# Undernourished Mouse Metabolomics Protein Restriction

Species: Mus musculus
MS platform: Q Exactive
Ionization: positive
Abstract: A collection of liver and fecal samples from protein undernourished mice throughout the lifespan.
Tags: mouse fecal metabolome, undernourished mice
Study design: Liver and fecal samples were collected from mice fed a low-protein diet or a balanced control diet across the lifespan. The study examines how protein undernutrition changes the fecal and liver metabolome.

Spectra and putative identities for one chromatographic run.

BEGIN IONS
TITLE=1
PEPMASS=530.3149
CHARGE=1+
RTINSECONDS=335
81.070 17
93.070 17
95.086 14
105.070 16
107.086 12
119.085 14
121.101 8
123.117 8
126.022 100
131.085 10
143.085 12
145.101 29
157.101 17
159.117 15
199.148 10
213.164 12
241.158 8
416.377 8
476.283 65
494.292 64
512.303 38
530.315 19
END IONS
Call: C27H48NO7S+; most likely C27H47NO7S as [M+H]+. No structure assigned. Likely class: Steroids and steroid derivatives. Estimated probability 0.94.
Ranked candidates for C27H47NO7S [M+H]+: CC(CCCC(=O)NCCS(=O)(=O)O)C1CCC2C3C(O)CC4CC(O)CCC4(C)C3CC(O)C12C (in silico), p=0.15; CCC12C(O)CC3C(C(O)CC4CC(O)CCC43C)C1CCC2C(C)CCC(=O)NCCS(=O)(=O)O, p=0.03; none of these, p=0.82
Peak formulas, by exact mass: m/z 81.070 C6H9+; m/z 93.070 C7H9+; m/z 95.086 C7H11+; m/z 105.070 C8H9+; m/z 107.086 C8H11+; m/z 119.085 C9H11+; m/z 121.101 C9H13+; m/z 123.117 C9H15+; m/z 126.022 C2H8NO3S+; m/z 131.085 C10H11+; m/z 143.085 C11H11+; m/z 145.101 C11H13+; m/z 157.101 C12H13+; m/z 159.117 C12H15+; m/z 199.148 C15H19+; m/z 213.164 C16H21+; m/z 241.158 C17H21O+; m/z 476.283 C27H42NO4S+ loss of 3 H2O; m/z 494.292 C27H44NO5S+ loss of 2 H2O; m/z 512.303 C27H46NO6S+ loss of H2O; m/z 530.315 C27H48NO7S+ (precursor)

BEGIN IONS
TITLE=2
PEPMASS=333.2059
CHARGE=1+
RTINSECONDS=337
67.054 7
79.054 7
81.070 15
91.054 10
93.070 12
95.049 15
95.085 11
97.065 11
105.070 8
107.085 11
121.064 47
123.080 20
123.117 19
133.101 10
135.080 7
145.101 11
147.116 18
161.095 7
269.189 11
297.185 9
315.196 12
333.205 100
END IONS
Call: Composition C20H29O4+; not identified further. Likely class: Steroids and steroid derivatives. Estimated probability 1.00.
Peak formulas, by exact mass: m/z 67.054 C5H7+; m/z 79.054 C6H7+; m/z 81.070 C6H9+; m/z 91.054 C7H7+; m/z 93.070 C7H9+; m/z 95.049 C6H7O+; m/z 95.085 C7H11+; m/z 97.065 C6H9O+; m/z 105.070 C8H9+; m/z 107.085 C8H11+; m/z 121.064 C8H9O+; m/z 123.080 C8H11O+; m/z 123.117 C9H15+; m/z 133.101 C10H13+; m/z 135.080 C9H11O+; m/z 145.101 C11H13+; m/z 147.116 C11H15+; m/z 161.095 C11H13O+; m/z 269.189 C19H25O+ loss of CH2O2 + H2O; m/z 297.185 C20H25O2+ loss of 2 H2O; m/z 333.205 C20H29O4+ (precursor)

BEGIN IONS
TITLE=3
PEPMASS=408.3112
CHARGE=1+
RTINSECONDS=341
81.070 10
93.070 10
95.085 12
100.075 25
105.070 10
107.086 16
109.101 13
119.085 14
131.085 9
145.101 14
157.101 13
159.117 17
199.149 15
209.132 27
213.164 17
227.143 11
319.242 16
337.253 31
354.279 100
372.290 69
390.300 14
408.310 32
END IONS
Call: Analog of glycocholic acid (CC(CCC(O)=NCC(=O)O)C1CCC2C3C(O)CC4CC(O)CCC4(C)C3CC(O)C12C); mass difference -58.0055, -C2H2O2. That gives C24H41NO4 ([M+H]+). Treat the relationship as a lead only.
Peak formulas, by exact mass: m/z 81.070 C6H9+; m/z 93.070 C7H9+; m/z 95.085 C7H11+; m/z 100.075 C5H10NO+; m/z 105.070 C8H9+; m/z 107.086 C8H11+; m/z 109.101 C8H13+; m/z 119.085 C9H11+; m/z 131.085 C10H11+; m/z 145.101 C11H13+; m/z 157.101 C12H13+; m/z 159.117 C12H15+; m/z 199.149 C15H19+; m/z 209.132 C16H17+; m/z 213.164 C16H21+; m/z 319.242 C24H31+ loss of H11NO4; m/z 337.253 C24H33O+ loss of H9NO3; m/z 354.279 C24H36NO+ loss of 3 H2O; m/z 372.290 C24H38NO2+ loss of 2 H2O; m/z 390.300 C24H40NO3+ loss of H2O; m/z 408.310 C24H42NO4+ (precursor)

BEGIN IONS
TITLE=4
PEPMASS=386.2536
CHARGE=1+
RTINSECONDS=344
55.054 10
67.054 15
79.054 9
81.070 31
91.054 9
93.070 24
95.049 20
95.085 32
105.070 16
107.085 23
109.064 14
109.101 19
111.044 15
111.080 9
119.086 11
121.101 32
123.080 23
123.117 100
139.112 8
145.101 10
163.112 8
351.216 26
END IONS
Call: Composition C20H36NO6+; not identified further. Estimated probability 1.00.
Peak formulas, by exact mass: m/z 55.054 C4H7+; m/z 67.054 C5H7+; m/z 79.054 C6H7+; m/z 81.070 C6H9+; m/z 91.054 C7H7+; m/z 93.070 C7H9+; m/z 95.049 C6H7O+; m/z 95.085 C7H11+; m/z 105.070 C8H9+; m/z 107.085 C8H11+; m/z 109.064 C7H9O+; m/z 109.101 C8H13+; m/z 111.044 C6H7O2+; m/z 111.080 C7H11O+; m/z 119.086 C9H11+; m/z 121.101 C9H13+; m/z 123.080 C8H11O+; m/z 123.117 C9H15+; m/z 139.112 C9H15O+; m/z 145.101 C11H13+; m/z 163.112 C11H15O+; m/z 351.216 C20H31O5+ loss of H2O + NH3

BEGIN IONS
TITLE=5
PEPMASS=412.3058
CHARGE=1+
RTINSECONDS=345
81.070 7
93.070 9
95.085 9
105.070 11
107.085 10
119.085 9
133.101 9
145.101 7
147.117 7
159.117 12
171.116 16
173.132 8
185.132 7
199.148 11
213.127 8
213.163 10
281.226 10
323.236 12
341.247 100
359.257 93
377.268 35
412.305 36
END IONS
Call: Composition C23H42NO5+; not identified further. Estimated probability 1.00.
Peak formulas, by exact mass: m/z 81.070 C6H9+; m/z 93.070 C7H9+; m/z 95.085 C7H11+; m/z 105.070 C8H9+; m/z 107.085 C8H11+; m/z 119.085 C9H11+; m/z 133.101 C10H13+; m/z 145.101 C11H13+; m/z 147.117 C11H15+; m/z 159.117 C12H15+; m/z 171.116 C13H15+; m/z 173.132 C13H17+; m/z 185.132 C14H17+; m/z 199.148 C15H19+; m/z 213.127 C15H17O+; m/z 213.163 C16H21+; m/z 281.226 C21H29+; m/z 323.236 C23H31O+ loss of H11NO4; m/z 341.247 C23H33O2+ loss of H9NO3; m/z 359.257 C23H35O3+ loss of 2 H2O + NH3; m/z 377.268 C23H37O4+ loss of H2O + NH3; m/z 412.305 C23H42NO5+ (precursor)

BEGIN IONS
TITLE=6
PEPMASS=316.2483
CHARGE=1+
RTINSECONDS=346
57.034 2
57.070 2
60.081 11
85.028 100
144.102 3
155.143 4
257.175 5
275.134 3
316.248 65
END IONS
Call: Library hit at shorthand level: CAR 10:0 | C17H33NO4 | [M+H]+.
Peak formulas, by exact mass: m/z 57.034 C3H5O+; m/z 57.070 C4H9+; m/z 60.081 C3H10N+; m/z 85.028 C4H5O2+; m/z 144.102 C7H14NO2+; m/z 155.143 C10H19O+; m/z 257.175 C14H25O4+ loss of C3H9N; m/z 316.248 C17H34NO4+ (precursor)

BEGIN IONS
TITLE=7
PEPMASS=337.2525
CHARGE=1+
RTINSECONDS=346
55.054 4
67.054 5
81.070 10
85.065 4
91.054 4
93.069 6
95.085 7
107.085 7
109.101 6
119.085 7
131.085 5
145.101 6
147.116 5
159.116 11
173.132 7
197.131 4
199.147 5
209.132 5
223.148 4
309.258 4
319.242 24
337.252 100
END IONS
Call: Composition C24H33O+; not identified further. May be an in-source fragment. Estimated probability 0.97.
Peak formulas, by exact mass: m/z 55.054 C4H7+; m/z 67.054 C5H7+; m/z 81.070 C6H9+; m/z 85.065 C5H9O+; m/z 91.054 C7H7+; m/z 93.069 C7H9+; m/z 95.085 C7H11+; m/z 107.085 C8H11+; m/z 109.101 C8H13+; m/z 119.085 C9H11+; m/z 131.085 C10H11+; m/z 145.101 C11H13+; m/z 147.116 C11H15+; m/z 159.116 C12H15+; m/z 173.132 C13H17+; m/z 199.147 C15H19+; m/z 209.132 C16H17+; m/z 223.148 C17H19+; m/z 309.258 C23H33+ loss of CO; m/z 319.242 C24H31+ loss of H2O; m/z 337.252 C24H33O+ (precursor)

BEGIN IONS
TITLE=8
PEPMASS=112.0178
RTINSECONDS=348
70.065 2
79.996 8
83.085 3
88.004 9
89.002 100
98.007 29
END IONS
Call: No annotation.

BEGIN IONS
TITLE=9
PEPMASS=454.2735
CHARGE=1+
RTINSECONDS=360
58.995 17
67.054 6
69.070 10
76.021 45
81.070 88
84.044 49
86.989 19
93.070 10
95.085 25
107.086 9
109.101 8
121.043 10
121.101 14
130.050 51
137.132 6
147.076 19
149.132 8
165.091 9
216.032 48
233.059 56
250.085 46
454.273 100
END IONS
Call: C23H40N3O4S+; most likely C23H39N3O4S as [M+H]+. No structure assigned. Likely class: Carboxylic acids and derivatives. Estimated probability 0.97.
Ranked candidates for C23H39N3O4S [M+H]+: CC(C)=CCCC(C)=CCCC(C)=CCSCC(N)C(=O)NC(CCC(N)=O)C(=O)O (in silico), p=0.20; none of these, p=0.80
Peak formulas, by exact mass: m/z 58.995 C2H3S+; m/z 67.054 C5H7+; m/z 69.070 C5H9+; m/z 76.021 C2H6NS+; m/z 81.070 C6H9+; m/z 84.044 C4H6NO+; m/z 86.989 C3H3OS+; m/z 93.070 C7H9+; m/z 95.085 C7H11+; m/z 107.086 C8H11+; m/z 109.101 C8H13+; m/z 121.043 C3H9N2OS+; m/z 121.101 C9H13+; m/z 130.050 C5H8NO3+; m/z 137.132 C10H17+; m/z 147.076 C5H11N2O3+; m/z 149.132 C11H17+; m/z 165.091 C10H13O2+; m/z 216.032 C8H10NO4S+; m/z 250.085 C8H16N3O4S+; m/z 454.273 C23H40N3O4S+ (precursor)

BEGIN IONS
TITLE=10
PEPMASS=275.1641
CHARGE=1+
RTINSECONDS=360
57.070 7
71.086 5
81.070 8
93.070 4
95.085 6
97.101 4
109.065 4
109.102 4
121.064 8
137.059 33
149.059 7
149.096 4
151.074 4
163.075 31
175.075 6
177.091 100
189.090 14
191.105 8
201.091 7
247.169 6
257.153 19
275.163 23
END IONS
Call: Composition C17H23O3+; not identified further. Estimated probability 1.00.
Peak formulas, by exact mass: m/z 57.070 C4H9+; m/z 71.086 C5H11+; m/z 81.070 C6H9+; m/z 95.085 C7H11+; m/z 109.065 C7H9O+; m/z 121.064 C8H9O+; m/z 137.059 C8H9O2+; m/z 149.059 C9H9O2+; m/z 163.075 C10H11O2+; m/z 175.075 C11H11O2+; m/z 177.091 C11H13O2+ loss of C6H10O; m/z 189.090 C12H13O2+ loss of C5H10O; m/z 191.105 C12H15O2+ loss of C5H8O; m/z 201.091 C13H13O2+ loss of C4H10O; m/z 247.169 C16H23O2+ loss of CO; m/z 257.153 C17H21O2+ loss of H2O; m/z 275.163 C17H23O3+ (precursor)

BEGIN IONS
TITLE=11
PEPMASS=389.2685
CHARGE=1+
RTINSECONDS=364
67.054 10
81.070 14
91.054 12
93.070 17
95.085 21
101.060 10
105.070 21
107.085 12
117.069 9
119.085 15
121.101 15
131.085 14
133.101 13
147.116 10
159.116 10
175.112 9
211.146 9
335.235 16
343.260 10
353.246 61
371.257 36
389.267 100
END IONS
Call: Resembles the [M+H-H2O]+ spectrum of cholic acid (CC(CCC(=O)O)C1CCC2C3C(O)CC4CC(O)CCC4(C)C3CC(O)C12C, m/z 391.2843); the precursor differs by -H2. Ion formula C24H37O4+. The link is tentative.
Peak formulas, by exact mass: m/z 67.054 C5H7+; m/z 81.070 C6H9+; m/z 91.054 C7H7+; m/z 93.070 C7H9+; m/z 95.085 C7H11+; m/z 101.060 C5H9O2+; m/z 105.070 C8H9+; m/z 107.085 C8H11+; m/z 117.069 C9H9+; m/z 119.085 C9H11+; m/z 121.101 C9H13+; m/z 131.085 C10H11+; m/z 133.101 C10H13+; m/z 147.116 C11H15+; m/z 159.116 C12H15+; m/z 335.235 C24H31O+ loss of 3 H2O; m/z 353.246 C24H33O2+ loss of 2 H2O; m/z 371.257 C24H35O3+ loss of H2O; m/z 389.267 C24H37O4+ (precursor)

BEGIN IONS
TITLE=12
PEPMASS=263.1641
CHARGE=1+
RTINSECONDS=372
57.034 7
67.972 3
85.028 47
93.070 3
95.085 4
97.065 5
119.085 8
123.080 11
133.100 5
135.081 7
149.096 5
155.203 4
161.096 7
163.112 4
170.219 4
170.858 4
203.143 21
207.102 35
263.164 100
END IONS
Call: Composition C16H23O3+; not identified further. Likely class: Prenol lipids. Estimated probability 0.99.
Peak formulas, by exact mass: m/z 57.034 C3H5O+; m/z 85.028 C4H5O2+; m/z 93.070 C7H9+; m/z 95.085 C7H11+; m/z 97.065 C6H9O+; m/z 119.085 C9H11+; m/z 123.080 C8H11O+; m/z 133.100 C10H13+; m/z 135.081 C9H11O+; m/z 149.096 C10H13O+; m/z 161.096 C11H13O+; m/z 163.112 C11H15O+; m/z 203.143 C14H19O+ loss of C2H4O2; m/z 207.102 C12H15O3+ loss of C4H8; m/z 263.164 C16H23O3+ (precursor)

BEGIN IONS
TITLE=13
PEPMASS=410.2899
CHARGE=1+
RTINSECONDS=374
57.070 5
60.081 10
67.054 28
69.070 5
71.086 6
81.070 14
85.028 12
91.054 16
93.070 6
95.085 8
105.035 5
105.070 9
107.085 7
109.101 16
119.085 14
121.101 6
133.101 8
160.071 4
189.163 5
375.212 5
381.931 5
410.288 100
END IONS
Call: acylcarnitine; CAR 16:3;O; C23H39NO5; [M+H]+. Only the carbons, unsaturation and extra oxygens of the chain are known.
Peak formulas, by exact mass: m/z 57.070 C4H9+; m/z 60.081 C3H10N+; m/z 67.054 C5H7+; m/z 69.070 C5H9+; m/z 71.086 C5H11+; m/z 81.070 C6H9+; m/z 85.028 C4H5O2+; m/z 91.054 C7H7+; m/z 93.070 C7H9+; m/z 95.085 C7H11+; m/z 105.070 C8H9+; m/z 107.085 C8H11+; m/z 109.101 C8H13+; m/z 119.085 C9H11+; m/z 121.101 C9H13+; m/z 133.101 C10H13+; m/z 189.163 C14H21+; m/z 410.288 C23H40NO5+ (precursor)

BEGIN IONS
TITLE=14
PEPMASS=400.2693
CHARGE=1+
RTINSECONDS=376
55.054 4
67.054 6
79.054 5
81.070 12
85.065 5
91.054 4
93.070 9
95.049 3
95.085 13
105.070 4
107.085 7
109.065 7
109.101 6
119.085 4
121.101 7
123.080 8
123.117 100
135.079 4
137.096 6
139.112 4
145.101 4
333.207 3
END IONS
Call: C21H38NO6+; most likely C21H34O6 as [M+NH4]+. No structure assigned. Estimated probability 0.98.
Peak formulas, by exact mass: m/z 55.054 C4H7+; m/z 67.054 C5H7+; m/z 79.054 C6H7+; m/z 81.070 C6H9+; m/z 85.065 C5H9O+; m/z 91.054 C7H7+; m/z 93.070 C7H9+; m/z 95.085 C7H11+; m/z 107.085 C8H11+; m/z 109.065 C7H9O+; m/z 109.101 C8H13+; m/z 119.085 C9H11+; m/z 121.101 C9H13+; m/z 123.080 C8H11O+; m/z 123.117 C9H15+; m/z 137.096 C9H13O+

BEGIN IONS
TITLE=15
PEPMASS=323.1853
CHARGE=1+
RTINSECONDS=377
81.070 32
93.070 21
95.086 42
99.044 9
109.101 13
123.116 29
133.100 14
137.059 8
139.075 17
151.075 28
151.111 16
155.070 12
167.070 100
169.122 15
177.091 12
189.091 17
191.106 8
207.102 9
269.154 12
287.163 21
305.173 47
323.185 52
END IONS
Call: Composition C18H27O5+; not identified further. Estimated probability 0.98.
Peak formulas, by exact mass: m/z 81.070 C6H9+; m/z 93.070 C7H9+; m/z 95.086 C7H11+; m/z 99.044 C5H7O2+; m/z 109.101 C8H13+; m/z 123.116 C9H15+; m/z 133.100 C10H13+; m/z 137.059 C8H9O2+; m/z 139.075 C8H11O2+; m/z 151.075 C9H11O2+; m/z 151.111 C10H15O+; m/z 155.070 C8H11O3+; m/z 167.070 C9H11O3+; m/z 169.122 C10H17O2+; m/z 177.091 C11H13O2+; m/z 189.091 C12H13O2+; m/z 191.106 C12H15O2+; m/z 207.102 C12H15O3+; m/z 269.154 C18H21O2+ loss of 3 H2O; m/z 287.163 C18H23O3+ loss of 2 H2O; m/z 305.173 C18H25O4+ loss of H2O; m/z 323.185 C18H27O5+ (precursor)

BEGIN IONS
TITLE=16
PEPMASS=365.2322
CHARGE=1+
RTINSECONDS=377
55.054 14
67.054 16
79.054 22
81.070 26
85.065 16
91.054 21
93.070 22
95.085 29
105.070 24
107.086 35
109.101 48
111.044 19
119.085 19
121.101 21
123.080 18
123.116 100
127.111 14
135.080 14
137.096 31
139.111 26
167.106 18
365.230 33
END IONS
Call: Composition C21H33O5+; not identified further. Estimated probability 0.99.
Peak formulas, by exact mass: m/z 55.054 C4H7+; m/z 67.054 C5H7+; m/z 79.054 C6H7+; m/z 81.070 C6H9+; m/z 85.065 C5H9O+; m/z 91.054 C7H7+; m/z 93.070 C7H9+; m/z 95.085 C7H11+; m/z 105.070 C8H9+; m/z 107.086 C8H11+; m/z 109.101 C8H13+; m/z 111.044 C6H7O2+; m/z 119.085 C9H11+; m/z 121.101 C9H13+; m/z 123.080 C8H11O+; m/z 123.116 C9H15+; m/z 127.111 C8H15O+; m/z 135.080 C9H11O+; m/z 137.096 C9H13O+; m/z 139.111 C9H15O+; m/z 167.106 C10H15O2+; m/z 365.230 C21H33O5+ (precursor)

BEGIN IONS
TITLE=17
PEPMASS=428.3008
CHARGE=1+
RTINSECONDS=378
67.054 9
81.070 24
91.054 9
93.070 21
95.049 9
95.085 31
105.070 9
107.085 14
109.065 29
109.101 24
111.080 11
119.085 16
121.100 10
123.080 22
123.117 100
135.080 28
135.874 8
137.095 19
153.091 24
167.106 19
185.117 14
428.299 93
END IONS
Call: Composition C23H42NO6+; not identified further. Estimated probability 0.99.
Peak formulas, by exact mass: m/z 67.054 C5H7+; m/z 81.070 C6H9+; m/z 91.054 C7H7+; m/z 93.070 C7H9+; m/z 95.049 C6H7O+; m/z 95.085 C7H11+; m/z 105.070 C8H9+; m/z 107.085 C8H11+; m/z 109.065 C7H9O+; m/z 109.101 C8H13+; m/z 111.080 C7H11O+; m/z 119.085 C9H11+; m/z 121.100 C9H13+; m/z 123.080 C8H11O+; m/z 123.117 C9H15+; m/z 135.080 C9H11O+; m/z 137.095 C9H13O+; m/z 153.091 C9H13O2+; m/z 167.106 C10H15O2+; m/z 185.117 C10H17O3+; m/z 428.299 C23H42NO6+ (precursor)

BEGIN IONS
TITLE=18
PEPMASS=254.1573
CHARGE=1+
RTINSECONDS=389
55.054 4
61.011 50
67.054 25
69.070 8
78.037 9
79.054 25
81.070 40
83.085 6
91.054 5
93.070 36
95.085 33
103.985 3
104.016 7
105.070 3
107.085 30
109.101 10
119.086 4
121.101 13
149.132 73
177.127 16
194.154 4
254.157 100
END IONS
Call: Composition C14H24NOS+; not identified further. Estimated probability 0.99.
Peak formulas, by exact mass: m/z 55.054 C4H7+; m/z 61.011 C2H5S+; m/z 67.054 C5H7+; m/z 69.070 C5H9+; m/z 78.037 C2H8NS+; m/z 79.054 C6H7+; m/z 81.070 C6H9+; m/z 83.085 C6H11+; m/z 91.054 C7H7+; m/z 93.070 C7H9+; m/z 95.085 C7H11+; m/z 104.016 C3H6NOS+; m/z 105.070 C8H9+; m/z 107.085 C8H11+; m/z 109.101 C8H13+; m/z 119.086 C9H11+; m/z 121.101 C9H13+; m/z 149.132 C11H17+; m/z 177.127 C12H17O+ loss of C2H7NS; m/z 194.154 C12H20NO+ loss of C2H4S; m/z 254.157 C14H24NOS+ (precursor)

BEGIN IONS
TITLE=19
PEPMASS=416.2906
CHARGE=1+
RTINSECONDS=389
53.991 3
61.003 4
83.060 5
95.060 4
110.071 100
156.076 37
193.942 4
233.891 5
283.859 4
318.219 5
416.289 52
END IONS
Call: C24H38N3O3+; most likely C24H37N3O3 as [M+H]+. No structure assigned. Likely class: Carboxylic acids and derivatives. Estimated probability 0.97.
Peak formulas, by exact mass: m/z 83.060 C4H7N2+; m/z 95.060 C5H7N2+; m/z 110.071 C5H8N3+; m/z 156.076 C6H10N3O2+; m/z 416.289 C24H38N3O3+ (precursor)

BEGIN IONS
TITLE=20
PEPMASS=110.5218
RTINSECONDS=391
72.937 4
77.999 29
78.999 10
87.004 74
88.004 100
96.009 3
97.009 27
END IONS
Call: Not annotated.

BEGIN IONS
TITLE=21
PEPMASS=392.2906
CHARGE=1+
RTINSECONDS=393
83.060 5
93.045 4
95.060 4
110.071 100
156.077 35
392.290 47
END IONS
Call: C22H38N3O3+; most likely C22H37N3O3 as [M+H]+. No structure assigned. Estimated probability 1.00.
Peak formulas, by exact mass: m/z 83.060 C4H7N2+; m/z 93.045 C5H5N2+; m/z 110.071 C5H8N3+; m/z 156.077 C6H10N3O2+; m/z 392.290 C22H38N3O3+ (precursor)

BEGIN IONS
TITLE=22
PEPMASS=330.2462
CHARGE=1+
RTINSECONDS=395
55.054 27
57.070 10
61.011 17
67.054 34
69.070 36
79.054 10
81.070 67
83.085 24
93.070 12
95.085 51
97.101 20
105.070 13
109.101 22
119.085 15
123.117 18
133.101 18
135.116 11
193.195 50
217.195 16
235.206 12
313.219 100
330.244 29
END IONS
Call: Formula only (level 4): C18H35NO2S, [M+H]+.
Peak formulas, by exact mass: m/z 55.054 C4H7+; m/z 57.070 C4H9+; m/z 61.011 C2H5S+; m/z 67.054 C5H7+; m/z 69.070 C5H9+; m/z 79.054 C6H7+; m/z 81.070 C6H9+; m/z 83.085 C6H11+; m/z 93.070 C7H9+; m/z 95.085 C7H11+; m/z 97.101 C7H13+; m/z 105.070 C8H9+; m/z 109.101 C8H13+; m/z 119.085 C9H11+; m/z 123.117 C9H15+; m/z 133.101 C10H13+; m/z 135.116 C10H15+; m/z 193.195 C14H25+; m/z 217.195 C16H25+; m/z 235.206 C16H27O+ loss of C2H9NOS; m/z 313.219 C18H33O2S+ loss of NH3; m/z 330.244 C18H36NO2S+ (precursor)

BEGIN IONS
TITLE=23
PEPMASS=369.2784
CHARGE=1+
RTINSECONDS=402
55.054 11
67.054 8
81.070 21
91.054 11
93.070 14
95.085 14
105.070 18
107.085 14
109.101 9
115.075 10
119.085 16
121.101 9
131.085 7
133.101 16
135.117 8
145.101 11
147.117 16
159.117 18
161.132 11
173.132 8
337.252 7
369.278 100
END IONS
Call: Composition C25H37O2+; not identified further. Likely class: Steroids and steroid derivatives. Estimated probability 1.00.
Peak formulas, by exact mass: m/z 55.054 C4H7+; m/z 67.054 C5H7+; m/z 81.070 C6H9+; m/z 91.054 C7H7+; m/z 93.070 C7H9+; m/z 95.085 C7H11+; m/z 105.070 C8H9+; m/z 107.085 C8H11+; m/z 109.101 C8H13+; m/z 115.075 C6H11O2+; m/z 119.085 C9H11+; m/z 121.101 C9H13+; m/z 131.085 C10H11+; m/z 133.101 C10H13+; m/z 135.117 C10H15+; m/z 145.101 C11H13+; m/z 147.117 C11H15+; m/z 159.117 C12H15+; m/z 161.132 C12H17+; m/z 173.132 C13H17+; m/z 337.252 C24H33O+ loss of CH4O; m/z 369.278 C25H37O2+ (precursor)

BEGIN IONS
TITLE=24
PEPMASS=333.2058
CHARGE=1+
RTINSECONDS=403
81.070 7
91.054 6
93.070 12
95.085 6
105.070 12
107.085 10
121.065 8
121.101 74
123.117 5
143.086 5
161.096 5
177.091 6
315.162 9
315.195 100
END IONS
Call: C20H29O4+; most likely C20H28O4 as [M+H]+. No structure assigned. Estimated probability 0.71.
Peak formulas, by exact mass: m/z 81.070 C6H9+; m/z 91.054 C7H7+; m/z 93.070 C7H9+; m/z 95.085 C7H11+; m/z 105.070 C8H9+; m/z 107.085 C8H11+; m/z 121.065 C8H9O+; m/z 121.101 C9H13+; m/z 123.117 C9H15+; m/z 143.086 C11H11+; m/z 161.096 C11H13O+; m/z 177.091 C11H13O2+; m/z 315.195 C20H27O3+ loss of H2O

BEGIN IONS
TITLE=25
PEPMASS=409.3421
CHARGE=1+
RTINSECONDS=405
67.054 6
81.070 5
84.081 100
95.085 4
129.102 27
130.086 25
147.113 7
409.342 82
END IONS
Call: FA 18:2 amide of lysine, C24H44N2O3, [M+H]+ (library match). (N-acyl amide).
Peak formulas, by exact mass: m/z 67.054 C5H7+; m/z 81.070 C6H9+; m/z 84.081 C5H10N+; m/z 95.085 C7H11+; m/z 129.102 C6H13N2O+; m/z 130.086 C6H12NO2+; m/z 147.113 C6H15N2O2+; m/z 409.342 C24H45N2O3+ (precursor)
